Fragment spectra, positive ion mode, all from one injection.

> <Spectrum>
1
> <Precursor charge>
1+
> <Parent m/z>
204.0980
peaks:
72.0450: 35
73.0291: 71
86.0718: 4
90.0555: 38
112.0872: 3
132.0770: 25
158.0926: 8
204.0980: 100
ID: Ion formula probably C7H14N3O4+. (p = 0.82). RT = 7.6 min.
Annotated peaks: 72.0450 = C3H6NO+; 73.0291 = C3H5O2+; 86.0718 = C3H8N3+; 90.0555 = C3H8NO2+; 112.0872 = C5H10N3+ (C2H4O4 lost); 132.0770 = C4H10N3O2+ (C3H4O2 lost); 158.0926 = C6H12N3O2+ (CH2O2 lost); 204.0980 = precursor

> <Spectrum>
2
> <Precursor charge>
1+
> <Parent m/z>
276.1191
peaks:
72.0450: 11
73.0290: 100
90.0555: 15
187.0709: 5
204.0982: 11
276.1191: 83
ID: Ion formula C10H18N3O6+; adduct and structure open. (p = 0.96). RT = 7.6 min.
Annotated peaks: 72.0450 = C3H6NO+; 73.0290 = C3H5O2+; 90.0555 = C3H8NO2+; 187.0709 = C7H11N2O4+ (C3H7NO2 lost); 204.0982 = C7H14N3O4+ (C3H4O2 lost); 276.1191 = precursor

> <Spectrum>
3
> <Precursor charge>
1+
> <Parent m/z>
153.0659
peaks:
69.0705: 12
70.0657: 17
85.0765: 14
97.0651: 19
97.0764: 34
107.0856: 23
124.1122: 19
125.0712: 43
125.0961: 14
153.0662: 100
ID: Ion formula C7H9N2O2+; adduct and structure open. (p = 0.99). RT = 8.1 min.
Annotated peaks: 69.0705 = C5H9+ (C2N2O2 lost); 70.0657 = C4H8N+ (C3HNO2 lost); 97.0651 = C6H9O+ (CN2O lost); 97.0764 = C5H9N2+ (C2O2 lost); 125.0712 = C6H9N2O+ (CO lost); 153.0662 = precursor

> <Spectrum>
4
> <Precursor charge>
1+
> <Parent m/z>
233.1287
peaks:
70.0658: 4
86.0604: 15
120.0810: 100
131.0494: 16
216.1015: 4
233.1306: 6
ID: C13H17N2O2+; most likely C13H16N2O2 as [M+H]+. No structure assigned. (p = 0.87). RT = 8.5 min.
Annotated peaks: 70.0658 = C4H8N+; 86.0604 = C4H8NO+; 120.0810 = C8H10N+; 131.0494 = C9H7O+; 216.1015 = C13H14NO2+ (NH3 lost); 233.1306 = precursor
Possible structures for C13H16N2O2 [M+H]+ (probability): NC(Cc1ccccc1)C(=O)N1CCCC1=O (in silico): 9%; 3-benzyl-1,6-dimethylpiperazine-2,5-dione, CC1C(=O)NC(Cc2ccccc2)C(=O)N1C: 4%; not listed: 87%

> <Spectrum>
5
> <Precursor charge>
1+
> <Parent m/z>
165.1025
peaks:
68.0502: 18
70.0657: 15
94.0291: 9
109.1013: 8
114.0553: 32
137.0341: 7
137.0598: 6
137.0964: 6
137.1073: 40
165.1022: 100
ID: Ion formula C9H13N2O+; adduct and structure open. (p = 0.99). RT = 8.6 min.
Annotated peaks: 68.0502 = C4H6N+ (C5H7NO lost); 70.0657 = C4H8N+ (C5H5NO lost); 94.0291 = C5H4NO+ (C4H9N lost); 109.1013 = C8H13+ (CN2O lost); 137.1073 = C8H13N2+ (CO lost); 165.1022 = precursor
Possible structures for C9H14N2O2 [M+H-H2O]+ (probability): 1-(3-cyanopropyl)pyrrolidine-2-carboxylic acid, N#CCCCN1CCCC1C(=O)O: 21%; not listed: 79%

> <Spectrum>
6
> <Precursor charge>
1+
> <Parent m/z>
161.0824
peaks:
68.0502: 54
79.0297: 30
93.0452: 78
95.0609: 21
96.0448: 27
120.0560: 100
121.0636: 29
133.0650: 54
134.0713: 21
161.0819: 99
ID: Ion formula C8H9N4+; adduct and structure open. (p = 1.00). RT = 8.6 min.
Annotated peaks: 68.0502 = C4H6N+ (C4H3N3 lost); 79.0297 = C4H3N2+ (C4H6N2 lost); 93.0452 = C5H5N2+ (C3H4N2 lost); 95.0609 = C5H7N2+ (C3H2N2 lost); 120.0560 = C6H6N3+ (C2H3N lost); 121.0636 = C6H7N3+•; 161.0819 = precursor

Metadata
Organism or sample type: Bacillus subtilis
Treatment: untreated control
Title: ChemProp2-Xenobiotic Metabolism
Keywords: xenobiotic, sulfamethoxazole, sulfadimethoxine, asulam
